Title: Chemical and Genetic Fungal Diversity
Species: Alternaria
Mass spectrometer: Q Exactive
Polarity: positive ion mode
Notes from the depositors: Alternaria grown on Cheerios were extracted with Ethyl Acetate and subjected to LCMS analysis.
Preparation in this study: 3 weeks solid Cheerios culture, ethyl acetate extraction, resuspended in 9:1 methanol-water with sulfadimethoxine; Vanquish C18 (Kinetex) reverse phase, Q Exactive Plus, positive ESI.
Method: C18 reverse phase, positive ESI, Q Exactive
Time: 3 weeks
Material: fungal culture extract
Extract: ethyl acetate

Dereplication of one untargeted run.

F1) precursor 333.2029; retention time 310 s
60.045		1
81.070		1 = C6H9+
95.085		1 = C7H11+
99.080		1 = C6H11O+
107.085		1 = C8H11+
109.101		1 = C8H13+
135.116		1 = C10H15+
147.117		1 = C11H15+
149.132		1 = C11H17+
201.163		1 = C15H21+
279.231		1
293.058		1
315.193		2 = C18H28NaO3+ loss of H2O
333.203		100 = C18H30NaO4+ (precursor)
-> Ion formula C18H30NaO4+; adduct and structure open. This ion alone may not settle the call. Estimated probability 0.98.

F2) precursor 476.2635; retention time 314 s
67.054		5 = C5H7+
81.070		8 = C6H9+
95.085		61 = C7H11+
113.096		33 = C7H13O+
150.055		12 = C8H8NO2+
158.060		13 = C10H8NO+
176.070		68 = C10H10NO2+
179.143		6 = C12H19O+
270.148		19 = C17H20NO2+
279.231		6 = C18H31O2+
288.159		100 = C17H22NO3+
289.162		11
436.208		9
458.251		10
-> C26H38NO7+; most likely C26H37NO7 as [M+H]+. No structure assigned. Estimated probability 0.80.

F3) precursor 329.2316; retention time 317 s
67.054		21 = C5H7+
81.070		27 = C6H9+
95.049		19 = C6H7O+
95.085		21 = C7H11+
107.085		26 = C8H11+
109.101		100 = C8H13+
119.085		19 = C9H11+
125.096		32 = C8H13O+
140.070		21
145.101		20 = C11H13+
147.117		24 = C11H15+
189.163		20
275.200		60 = C18H27O2+ loss of 3 H2O
293.213		42
-> Ion formula C18H33O5+; adduct and structure open. Estimated probability 1.00.

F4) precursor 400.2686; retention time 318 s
81.070		13 = C6H9+
86.060		14
95.085		11 = C7H11+
125.096		16 = C8H13O+
131.085		11 = C10H11+
133.101		48 = C10H13+
147.117		20 = C11H15+
189.112		18 = C9H17O4+
283.205		12 = C20H27O+
301.216		40 = C20H29O2+ loss of CH9NO4
319.226		19 = C20H31O3+ loss of CH7NO3
365.231		100 = C21H33O5+ loss of H2O + NH3
366.235		16
383.243		13 = C21H35O6+ loss of NH3
-> Ion formula C21H38NO6+; adduct and structure open. Estimated probability 0.99.

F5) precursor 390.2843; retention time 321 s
67.054		16 = C5H7+
71.085		22 = C5H11+
81.070		25 = C6H9+
83.085		18 = C6H11+
149.023		100 = C8H5O3+
149.132		38 = C11H17+
159.116		16 = C12H15+
167.034		15 = C8H7O4+
195.138		81 = C12H19O2+
213.148		51 = C12H21O3+
277.216		24 = C18H29O2+
295.226		20 = C18H31O3+ loss of C2H9NO3
331.187		16
349.168		19
-> C20H40NO6+; most likely C20H36O6 as [M+NH4]+. No structure assigned. Estimated probability 0.97.

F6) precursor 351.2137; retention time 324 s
67.054		2 = C5H7+
71.085		2 = C5H11+
81.070		3 = C6H9+
93.070		2 = C7H9+
95.085		3 = C7H11+
99.080		2 = C6H11O+
107.085		2 = C8H11+
109.101		2 = C8H13+
121.101		2
135.117		2 = C10H15+
147.117		2 = C11H15+
195.099		10 = C9H16NaO3+
277.216		2 = C18H29O2+ loss of H3NaO3
351.214		100 = C18H32NaO5+ (precursor)
-> C18H32NaO5+; most likely C18H32O5 as [M+Na]+. No structure assigned. Estimated probability 0.97.

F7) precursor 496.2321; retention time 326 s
120.044		8 = C7H6NO+
132.044		28 = C8H6NO+
135.080		74 = C9H11O+
148.075		7 = C9H10NO+
150.055		38 = C8H8NO2+
158.060		16 = C10H8NO+
173.096		46 = C12H13O+
176.070		17 = C10H10NO2+
189.091		8 = C12H13O2+
209.117		100 = C12H17O3+
310.143		14 = C19H20NO3+
347.182		10
387.214		8
496.228		42 = C28H34NO7+ (precursor)
-> Ion formula C28H34NO7+; adduct and structure open. Estimated probability 0.99.

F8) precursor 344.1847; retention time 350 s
81.070		9 = C6H9+
95.049		15 = C6H7O+
109.101		17 = C8H13+
123.044		14 = C7H7O2+
145.101		9 = C11H13+
155.070		8 = C8H11O3+
187.148		11 = C14H19+
189.164		15 = C14H21+
212.070		10 = C13H10NO2+
308.164		100 = C20H22NO2+ loss of 2 H2O
309.166		12
326.174		75 = C20H24NO3+ loss of H2O
327.175		9
344.185		50 = C20H26NO4+ (precursor)
-> Ion formula C20H26NO4+; adduct and structure open. Estimated probability 0.99.

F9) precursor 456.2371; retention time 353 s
71.085		25 = C5H11+
150.055		23 = C8H8NO2+
151.112		14 = C10H15O+
241.122		39 = C16H17O2+
268.096		16 = C16H14NO3+
286.107		34 = C16H16NO4+
304.117		64 = C16H18NO5+
306.147		16 = C20H20NO2+
324.158		33 = C20H22NO3+
402.205		22 = C26H28NO3+ loss of 3 H2O
420.216		55 = C26H30NO4+ loss of 2 H2O
438.226		100 = C26H32NO5+ loss of H2O
439.229		17
456.236		53 = C26H34NO6+ (precursor)
-> Ion formula C26H34NO6+; adduct and structure open. Estimated probability 0.98.

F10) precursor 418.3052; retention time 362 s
95.060		4
110.071		100 = C5H8N3+
119.085		10 = C9H11+
120.089		7
156.077		82 = C6H10N3O2+
372.299		5 = C23H38N3O+ loss of CH2O2
387.214		4
418.305		47 = C24H40N3O3+ (precursor)
-> C24H40N3O3+; most likely C24H39N3O3 as [M+H]+. No structure assigned. Estimated probability 0.98.

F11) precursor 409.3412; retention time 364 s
67.054		4
69.070		5 = C5H9+
81.070		7 = C6H9+
84.081		100 = C5H10N+
85.084		3
86.096		3
95.085		7 = C7H11+
107.085		3
129.102		66 = C6H13N2O+
130.086		42 = C6H12NO2+
147.113		28 = C6H15N2O2+
391.259		3
409.341		84 = C24H45N2O3+ (precursor)
-> C24H45N2O3+; most likely C24H44N2O3 as [M+H]+. No structure assigned. Estimated probability 0.97.

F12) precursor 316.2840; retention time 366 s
57.070		14 = C4H9+
58.029		5 = C2H4NO+
60.045		13 = C2H6NO+
70.065		8 = C4H8N+
71.085		10 = C5H11+
72.044		100 = C3H6NO+
85.101		6 = C6H13+
88.076		26 = C4H10NO+
90.055		4 = C3H8NO2+
106.086		62 = C4H12NO2+
280.263		4
298.273		5 = C18H36NO2+ loss of H2O
-> C18H38NO3+; most likely C18H37NO3 as [M+H]+. No structure assigned. Estimated probability 0.74.

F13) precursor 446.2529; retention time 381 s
85.065		5 = C5H9O+
95.085		5 = C7H11+
119.085		10 = C9H11+
162.054		5 = C9H8NO2+
270.112		100 = C16H16NO3+
271.115		10
274.144		8 = C16H20NO3+
285.185		5 = C19H25O2+
288.123		11 = C16H18NO4+
306.133		30 = C16H20NO5+
409.272		5
427.282		13
428.287		7
429.297		5
-> Ion formula C25H36NO6+; adduct and structure open. Estimated probability 0.93.

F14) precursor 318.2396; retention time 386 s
60.045		27 = C2H6NO+
69.070		3 = C5H9+
81.070		3 = C6H9+
93.070		3 = C7H9+
95.085		3 = C7H11+
109.065		3 = C7H9O+
109.101		2 = C8H13+
137.059		3 = C8H9O2+
272.080		15
282.278		6
290.091		4
295.096		4
300.289		6
318.240		100 = C18H33NNaO2+ (precursor)
-> Ion formula C18H33NNaO2+; adduct and structure open. This ion alone may not settle the call. Estimated probability 0.96.

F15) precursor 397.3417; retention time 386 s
69.070		4 = C5H9+
70.065		100 = C4H8N+
81.070		3
102.055		4 = C4H8NO2+
115.086		20 = C5H11N2O+
116.070		22 = C5H10NO2+
133.097		8 = C5H13N2O2+
152.034		5
170.044		5
173.132		4 = C13H17+
188.055		13
229.195		4
334.309		4 = C22H40NO+ loss of CH5NO2
397.343		41 = C23H45N2O3+ (precursor)
-> C23H45N2O3+; most likely C23H44N2O3 as [M+H]+. No structure assigned. Estimated probability 0.93.

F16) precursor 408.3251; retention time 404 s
57.070		3 = C4H9+
69.070		16 = C5H9+
71.086		4 = C5H11+
81.070		3 = C6H9+
83.085		5 = C6H11+
93.070		2 = C7H9+
95.085		3 = C7H11+
107.085		3 = C8H11+
110.096		7 = C7H12N+
175.112		2 = C12H15O+
284.176		4
301.252		6 = C21H33O+
391.300		2 = C28H39O+ loss of NH3
408.326		100 = C28H42NO+ (precursor)
-> Ion formula probably C28H42NO+. Estimated probability 0.59.

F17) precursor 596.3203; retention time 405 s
132.044		35 = C8H6NO+
135.080		100 = C9H11O+
150.055		47 = C8H8NO2+
158.060		19 = C10H8NO+
173.096		93 = C12H13O+
176.070		25 = C10H10NO2+
191.106		12 = C12H15O2+
194.081		14 = C10H12NO3+
253.143		14 = C14H21O4+
309.205		47 = C18H29O4+
310.143		48 = C19H20NO3+
327.158		16 = C20H23O4+
578.308		24
596.317		25 = C34H46NO8+ (precursor)
-> Ion formula C34H46NO8+; adduct and structure open. Estimated probability 0.99.

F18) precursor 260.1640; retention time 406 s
69.070		4 = C5H9+
95.085		5 = C7H11+
105.070		6 = C8H9+
131.085		4 = C10H11+
147.116		6 = C11H15+
158.060		6 = C10H8NO+
161.132		7 = C12H17+ loss of C4H5NO2
174.091		7 = C11H12NO+ loss of C5H10O
176.070		7 = C10H10NO2+ loss of C6H12
186.091		17 = C12H12NO+ loss of C4H10O
241.195		9
242.153		85 = C16H20NO+ loss of H2O
243.157		7
260.164		100 = C16H22NO2+ (precursor)
-> C16H22NO2+; most likely C16H21NO2 as [M+H]+. No structure assigned. Estimated probability 0.81.

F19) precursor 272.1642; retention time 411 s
62.060		2 = C2H8NO+
67.054		8 = C5H7+
69.070		1
95.085		1
109.101		2
146.060		2 = C9H8NO+
158.060		2 = C10H8NO+
174.055		2
244.263		1
254.153		46 = C17H20NO+ loss of H2O
255.155		3
272.164		100 = C17H22NO2+ (precursor)
-> Ion formula C17H22NO2+; adduct and structure open. Estimated probability 0.99.

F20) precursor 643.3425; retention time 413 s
87.044		1
89.059		1
95.085		1
293.211		1
311.110		22 = C13H20NaO7+
312.113		2
331.187		1
351.215		1
355.224		12 = C21H32NaO3+
356.227		1
396.250		1
625.403		1
643.342		100 = C34H52NaO10+ (precursor)
-> C34H52NaO10+; most likely C34H52O10 as [M+Na]+. No structure assigned. Class: Prenol lipids. Estimated probability 0.97.
